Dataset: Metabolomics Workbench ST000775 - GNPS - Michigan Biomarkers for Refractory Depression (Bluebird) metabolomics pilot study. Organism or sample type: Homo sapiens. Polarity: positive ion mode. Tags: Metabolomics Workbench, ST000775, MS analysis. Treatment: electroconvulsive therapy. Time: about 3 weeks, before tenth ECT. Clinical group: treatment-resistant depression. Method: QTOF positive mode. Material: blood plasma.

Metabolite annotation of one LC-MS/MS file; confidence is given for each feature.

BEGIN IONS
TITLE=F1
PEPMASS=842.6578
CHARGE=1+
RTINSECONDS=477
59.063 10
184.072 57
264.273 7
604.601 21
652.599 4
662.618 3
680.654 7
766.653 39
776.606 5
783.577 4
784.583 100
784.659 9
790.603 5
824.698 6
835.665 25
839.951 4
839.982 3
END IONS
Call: Lipid: PC 40:2 (C48H92NO8P, [M+H]+).
Annotated peaks: 784.659 C46H91NO6P+; 784.583 C44H83NO8P+; 680.654 C43H86NO4+; 604.601 C40H78NO2+; 184.072 C5H15NO4P+

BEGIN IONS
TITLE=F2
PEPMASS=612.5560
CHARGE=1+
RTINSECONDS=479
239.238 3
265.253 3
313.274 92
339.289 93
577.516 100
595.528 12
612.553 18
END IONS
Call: [M+NH4]+ of DG 16:0_18:1, C37H70O5 (rule-based lipid annotation).
Annotated peaks: 612.553 C37H74NO5+ (precursor); 595.528 C37H71O5+; 577.516 C37H69O4+; 339.289 C21H39O3+; 313.274 C19H37O3+

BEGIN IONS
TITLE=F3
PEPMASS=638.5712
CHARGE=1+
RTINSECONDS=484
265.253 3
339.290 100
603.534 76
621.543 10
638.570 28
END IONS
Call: Head-group and chain ions give diacylglycerol: DG 18:1_18:1, C39H72O5, [M+NH4]+.
Annotated peaks: 638.570 C39H76NO5+ (precursor); 621.543 C39H73O5+; 603.534 C39H71O4+; 339.290 C21H39O3+

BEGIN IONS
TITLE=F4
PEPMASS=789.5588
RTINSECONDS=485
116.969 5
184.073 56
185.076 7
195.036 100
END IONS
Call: Unknown.

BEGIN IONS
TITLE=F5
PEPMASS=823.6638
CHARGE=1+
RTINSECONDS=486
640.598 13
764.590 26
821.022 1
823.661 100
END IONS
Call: Lipid SM 41:1;O2 (C46H93N2O6P, [M+Na]+); chains and positions are not fixed. Estimated probability 0.95.
Annotated peaks: 823.661 C46H93N2NaO6P+ (precursor); 764.590 C43H84NNaO6P+

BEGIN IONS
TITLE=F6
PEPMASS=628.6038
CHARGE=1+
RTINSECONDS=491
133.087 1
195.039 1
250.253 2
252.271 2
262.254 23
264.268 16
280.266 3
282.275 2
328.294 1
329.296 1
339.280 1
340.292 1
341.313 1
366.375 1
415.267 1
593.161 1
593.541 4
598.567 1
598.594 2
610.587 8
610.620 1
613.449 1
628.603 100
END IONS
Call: Tentative composition C42H78NO2+. Another ion of the same compound would help confirm this. Estimated probability 0.77.
Annotated peaks: 628.603 C42H78NO2+ (precursor); 598.594 C41H76NO+; 280.266 C18H34NO+; 264.268 C18H34N+; 262.254 C18H32N+; 250.253 C17H32N+

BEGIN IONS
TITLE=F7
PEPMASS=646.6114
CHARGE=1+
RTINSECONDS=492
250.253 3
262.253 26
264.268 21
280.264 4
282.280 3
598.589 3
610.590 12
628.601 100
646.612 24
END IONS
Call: Composition C42H80NO3+; not identified further. Estimated probability 0.99.
Annotated peaks: 646.612 C42H80NO3+ (precursor); 628.601 C42H78NO2+; 610.590 C42H76NO+; 264.268 C18H34N+; 262.253 C18H32N+

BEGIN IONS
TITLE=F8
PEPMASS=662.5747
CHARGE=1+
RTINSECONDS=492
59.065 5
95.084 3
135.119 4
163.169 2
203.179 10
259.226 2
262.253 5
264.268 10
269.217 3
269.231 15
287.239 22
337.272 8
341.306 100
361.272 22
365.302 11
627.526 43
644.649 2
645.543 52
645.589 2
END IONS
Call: Tentative composition C41H76NO5+.
Annotated peaks: 645.543 C41H73O5+; 361.272 C23H37O3+; 341.306 C21H41O3+; 287.239 C20H31O+; 264.268 C18H34N+; 262.253 C18H32N+; 203.179 C15H23+

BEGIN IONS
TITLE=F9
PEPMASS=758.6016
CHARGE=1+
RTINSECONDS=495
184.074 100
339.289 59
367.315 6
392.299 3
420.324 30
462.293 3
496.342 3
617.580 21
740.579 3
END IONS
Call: Composition C43H85NO7P+; not identified further. Estimated probability 0.97.
Annotated peaks: 420.324 C22H47NO4P+; 339.289 C21H39O3+; 184.074 C5H15NO4P+

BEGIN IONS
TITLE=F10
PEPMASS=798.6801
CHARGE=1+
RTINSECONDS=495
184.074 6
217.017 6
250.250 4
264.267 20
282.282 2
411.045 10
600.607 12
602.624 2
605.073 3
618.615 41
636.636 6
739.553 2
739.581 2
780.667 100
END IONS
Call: Ion C47H92NO8+, likely [M+H]+ of C47H91NO8; structure open. Likely class: Sphingolipids. Estimated probability 0.99.
Annotated peaks: 780.667 C47H90NO7+; 618.615 C41H80NO2+; 600.607 C41H78NO+

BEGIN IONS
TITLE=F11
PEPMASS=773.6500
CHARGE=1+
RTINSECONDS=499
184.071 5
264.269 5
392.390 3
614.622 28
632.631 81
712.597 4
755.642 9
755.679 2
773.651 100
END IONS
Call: Composition C44H90N2O6P+; not identified further. Likely class: Organic phosphoric acids and derivatives. Estimated probability 1.00.
Annotated peaks: 773.651 C44H90N2O6P+ (precursor); 755.642 C44H88N2O5P+; 712.597 C42H83NO5P+; 632.631 C42H82NO2+; 614.622 C42H80NO+; 392.390 C26H50NO+; 264.269 C18H34N+

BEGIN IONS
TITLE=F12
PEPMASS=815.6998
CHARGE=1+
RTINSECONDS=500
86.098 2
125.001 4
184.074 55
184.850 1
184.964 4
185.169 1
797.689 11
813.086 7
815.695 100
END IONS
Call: sphingomyelin; SM 42:1;O2; C47H95N2O6P; [M+H]+.
Annotated peaks: 815.695 C47H96N2O6P+ (precursor); 797.689 C47H94N2O5P+; 184.074 C5H15NO4P+; 125.001 C2H6O4P+

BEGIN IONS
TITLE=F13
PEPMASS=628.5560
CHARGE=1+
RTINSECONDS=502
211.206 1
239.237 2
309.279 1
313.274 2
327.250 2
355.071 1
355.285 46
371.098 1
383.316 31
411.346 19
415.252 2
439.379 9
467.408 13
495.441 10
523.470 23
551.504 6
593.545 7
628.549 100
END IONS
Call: Ion C37H74NO6+, likely [M+NH4]+ of C37H70O6; structure open. Likely class: Glycerolipids. Estimated probability 0.95.
Annotated peaks: 628.549 C37H74NO6+ (precursor); 551.504 C35H67O4+; 523.470 C33H63O4+; 495.441 C31H59O4+; 467.408 C29H55O4+; 439.379 C27H51O4+; 411.346 C25H47O4+; 383.316 C23H43O4+; 355.285 C21H39O4+; 313.274 C19H37O3+

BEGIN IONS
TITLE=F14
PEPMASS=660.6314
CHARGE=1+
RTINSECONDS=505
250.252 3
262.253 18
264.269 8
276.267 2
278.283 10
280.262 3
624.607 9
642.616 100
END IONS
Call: Ion C43H82NO3+, likely [M+H]+ of C43H81NO3; structure open. Likely class: Sphingolipids. Estimated probability 0.96.
Annotated peaks: 642.616 C43H80NO2+; 624.607 C43H78NO+; 278.283 C19H36N+; 264.269 C18H34N+; 262.253 C18H32N+

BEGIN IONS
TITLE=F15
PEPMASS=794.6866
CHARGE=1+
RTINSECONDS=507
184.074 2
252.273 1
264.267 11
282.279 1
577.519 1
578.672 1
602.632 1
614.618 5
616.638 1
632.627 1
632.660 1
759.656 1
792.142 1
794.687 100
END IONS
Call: Ion C48H92NO7+, likely [M+H-H2O]+ of C48H93NO8; structure open. Estimated probability 0.96.
Annotated peaks: 794.687 C48H92NO7+ (precursor); 759.656 C48H87O6+; 632.627 C46H80+•; 616.638 C42H82NO+; 577.519 C37H69O4+; 282.279 C18H36NO+; 264.267 C18H34N+; 184.074 C9H12O4+•

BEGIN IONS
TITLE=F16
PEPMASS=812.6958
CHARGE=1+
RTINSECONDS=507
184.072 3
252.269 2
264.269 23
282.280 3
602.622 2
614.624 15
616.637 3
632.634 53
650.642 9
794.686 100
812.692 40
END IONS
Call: Ion C48H94NO8+, likely [M+H]+ of C48H93NO8; structure open. Likely class: Sphingolipids. Estimated probability 1.00.
Annotated peaks: 812.692 C48H94NO8+ (precursor); 794.686 C48H92NO7+; 650.642 C42H84NO3+; 632.634 C42H82NO2+; 614.624 C42H80NO+; 264.269 C18H34N+

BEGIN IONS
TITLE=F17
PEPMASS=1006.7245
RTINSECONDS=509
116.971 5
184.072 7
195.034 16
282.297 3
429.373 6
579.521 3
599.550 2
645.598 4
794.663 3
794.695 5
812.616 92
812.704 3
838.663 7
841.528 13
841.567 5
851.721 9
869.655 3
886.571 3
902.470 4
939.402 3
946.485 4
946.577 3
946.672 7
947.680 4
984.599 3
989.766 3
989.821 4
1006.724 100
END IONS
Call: Unknown.

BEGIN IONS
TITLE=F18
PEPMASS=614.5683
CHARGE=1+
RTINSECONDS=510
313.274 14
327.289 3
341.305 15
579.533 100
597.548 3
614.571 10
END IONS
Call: C37H72O5, [M+NH4]+: DG 16:0_18:0 or an isomer (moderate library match).
Annotated peaks: 614.571 C37H76NO5+ (precursor); 579.533 C37H71O4+; 341.305 C21H41O3+; 327.289 C20H39O3+; 313.274 C19H37O3+

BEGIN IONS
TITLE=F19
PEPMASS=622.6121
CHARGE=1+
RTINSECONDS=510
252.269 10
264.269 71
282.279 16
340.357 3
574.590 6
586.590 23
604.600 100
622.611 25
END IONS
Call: [M+H]+ of Cer 18:1;O2/22:0, C40H79NO3 (rule-based lipid annotation).
Annotated peaks: 622.611 C40H80NO3+ (precursor); 604.600 C40H78NO2+; 586.590 C40H76NO+; 574.590 C39H76NO+; 282.279 C18H36NO+; 264.269 C18H34N+; 252.269 C17H34N+

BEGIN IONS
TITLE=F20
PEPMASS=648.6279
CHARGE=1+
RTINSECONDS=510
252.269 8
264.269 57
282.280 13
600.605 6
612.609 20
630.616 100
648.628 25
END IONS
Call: Fragments are those of a ceramide. Mass fits Cer 18:1;O2/24:1, C42H81NO3, as [M+H]+.
Annotated peaks: 648.628 C42H82NO3+ (precursor); 630.616 C42H80NO2+; 612.609 C42H78NO+; 600.605 C41H78NO+; 282.280 C18H36NO+; 264.269 C18H34N+; 252.269 C17H34N+

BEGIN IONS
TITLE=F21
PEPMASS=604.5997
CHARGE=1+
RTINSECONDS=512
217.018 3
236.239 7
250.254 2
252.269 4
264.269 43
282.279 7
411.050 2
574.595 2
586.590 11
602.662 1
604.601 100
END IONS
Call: Composition C40H78NO2+; not identified further. Likely class: Sphingolipids. Estimated probability 0.99.
Annotated peaks: 604.601 C40H78NO2+ (precursor); 586.590 C40H76NO+; 574.595 C39H76NO+; 282.279 C18H36NO+; 264.269 C18H34N+; 252.269 C17H34N+; 250.254 C17H32N+; 236.239 C16H30N+

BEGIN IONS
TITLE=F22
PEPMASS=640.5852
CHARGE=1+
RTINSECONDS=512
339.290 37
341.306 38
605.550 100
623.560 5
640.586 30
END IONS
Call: Lipid: DG 18:0_18:1 (C39H74O5, [M+NH4]+). Double-bond positions are not determined.
Annotated peaks: 640.586 C39H78NO5+ (precursor); 623.560 C39H75O5+; 605.550 C39H73O4+; 341.306 C21H41O3+; 339.290 C21H39O3+
